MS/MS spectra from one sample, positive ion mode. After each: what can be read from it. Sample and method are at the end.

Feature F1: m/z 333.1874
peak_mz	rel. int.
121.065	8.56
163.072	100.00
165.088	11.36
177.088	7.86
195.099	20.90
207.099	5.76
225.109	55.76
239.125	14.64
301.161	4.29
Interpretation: Ion C12H25N6O5+, likely [M+H]+ of C12H24N6O5; structure open. Confidence 0.98. RT = 199 s.
Ranked candidates for C12H24N6O5 [M+H]+: COCN(COC)c1nc(NCO)nc(N(COC)COC)n1 (0.47); COCNc1nc(N(CO)COC)nc(N(COC)COC)n1 (0.30); other (0.23)
Peaks: 301.161 C11H21N6O4+; 239.125 C9H15N6O2+; 177.088 C7H9N6+; 165.088 C6H9N6+; 163.072 C6H7N6+; 121.065 C8H9O+

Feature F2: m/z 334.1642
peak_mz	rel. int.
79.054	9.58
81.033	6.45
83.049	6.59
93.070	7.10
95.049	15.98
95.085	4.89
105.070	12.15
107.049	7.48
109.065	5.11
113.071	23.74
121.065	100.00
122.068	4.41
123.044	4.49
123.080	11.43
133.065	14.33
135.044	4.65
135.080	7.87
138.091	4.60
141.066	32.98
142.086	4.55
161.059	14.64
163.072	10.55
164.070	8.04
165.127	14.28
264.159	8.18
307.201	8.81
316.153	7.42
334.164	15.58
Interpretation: Ion formula C18H24NO5+; adduct and structure open. Confidence 0.93. RT = 196 s.
Peaks: 334.164 C18H24NO5+ precursor; 316.153 C18H22NO4+; 264.159 C15H22NO3+; 165.127 C11H17O+; 164.070 C9H10NO2+; 161.059 C10H9O2+; 142.086 C7H12NO2+; 138.091 C8H12NO+; 135.080 C9H11O+; 135.044 C8H7O2+; 133.065 C9H9O+; 123.080 C8H11O+; 123.044 C7H7O2+; 121.065 C8H9O+; 109.065 C7H9O+; 107.049 C7H7O+; 105.070 C8H9+; 95.085 C7H11+; 95.049 C6H7O+; 93.070 C7H9+; 83.049 C5H7O+; 81.033 C5H5O+; 79.054 C6H7+

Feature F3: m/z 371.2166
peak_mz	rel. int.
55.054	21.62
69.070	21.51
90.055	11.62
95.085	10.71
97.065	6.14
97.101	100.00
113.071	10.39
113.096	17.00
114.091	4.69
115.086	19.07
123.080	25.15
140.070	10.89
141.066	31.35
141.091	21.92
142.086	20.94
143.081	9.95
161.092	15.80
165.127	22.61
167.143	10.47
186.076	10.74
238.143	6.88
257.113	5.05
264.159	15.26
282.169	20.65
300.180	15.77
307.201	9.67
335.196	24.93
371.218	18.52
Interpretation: Best ion formula, uncertain: C18H31N2O6+. This ion alone may not settle the call. Confidence 0.89. RT = 198 s.
Peaks: 371.218 C18H31N2O6+ precursor; 335.196 C18H27N2O4+; 307.201 C17H27N2O3+; 300.180 C15H26NO5+; 282.169 C15H24NO4+; 264.159 C15H22NO3+; 257.113 C11H17N2O5+; 238.143 C13H20NO3+; 186.076 C8H12NO4+; 167.143 C11H19O+; 165.127 C11H17O+; 161.092 C6H13N2O3+; 143.081 C6H11N2O2+; 142.086 C7H12NO2+; 141.091 C8H13O2+; 141.066 C6H9N2O2+; 140.070 C7H10NO2+; 123.080 C8H11O+; 115.086 C5H11N2O+; 114.091 C6H12NO+; 113.096 C7H13O+; 113.071 C5H9N2O+; 97.101 C7H13+; 97.065 C6H9O+; 95.085 C7H11+; 90.055 C3H8NO2+; 69.070 C5H9+; 55.054 C4H7+

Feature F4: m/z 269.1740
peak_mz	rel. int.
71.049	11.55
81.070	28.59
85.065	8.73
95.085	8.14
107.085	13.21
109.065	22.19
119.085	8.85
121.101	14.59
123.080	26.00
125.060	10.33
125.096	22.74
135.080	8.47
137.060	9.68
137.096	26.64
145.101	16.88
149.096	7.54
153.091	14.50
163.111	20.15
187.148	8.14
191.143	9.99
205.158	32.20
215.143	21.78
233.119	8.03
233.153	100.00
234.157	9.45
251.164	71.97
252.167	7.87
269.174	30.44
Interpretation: Ion formula C15H25O4+; adduct and structure open. Confidence 0.99. RT = 199 s.
Peaks: 269.174 C15H25O4+ precursor; 251.164 C15H23O3+; 233.153 C15H21O2+; 215.143 C15H19O+; 205.158 C14H21O+; 191.143 C13H19O+; 187.148 C14H19+; 163.111 C11H15O+; 153.091 C9H13O2+; 149.096 C10H13O+; 145.101 C11H13+; 137.096 C9H13O+; 137.060 C8H9O2+; 135.080 C9H11O+; 125.096 C8H13O+; 125.060 C7H9O2+; 123.080 C8H11O+; 119.085 C9H11+; 109.065 C7H9O+; 107.085 C8H11+; 95.085 C7H11+; 85.065 C5H9O+; 81.070 C6H9+; 71.049 C4H7O+

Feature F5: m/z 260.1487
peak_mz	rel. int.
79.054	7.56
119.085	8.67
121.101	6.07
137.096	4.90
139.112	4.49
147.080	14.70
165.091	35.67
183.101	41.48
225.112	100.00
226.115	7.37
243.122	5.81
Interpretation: Ion formula C12H22NO5+; adduct and structure open. Confidence 1.00. RT = 196 s.
Peaks: 243.122 C12H19O5+; 225.112 C12H17O4+; 183.101 C10H15O3+; 165.091 C10H13O2+; 147.080 C10H11O+; 139.112 C9H15O+; 137.096 C9H13O+; 119.085 C9H11+; 79.054 C6H7+

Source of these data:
Organism or sample type: Alternaria
Mass spectrometer: Q Exactive
Material: fungal culture extract
Time: 3 weeks
Extract: ethyl acetate
Method: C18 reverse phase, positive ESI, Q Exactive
Study: Chemical and Genetic Fungal Diversity
Repository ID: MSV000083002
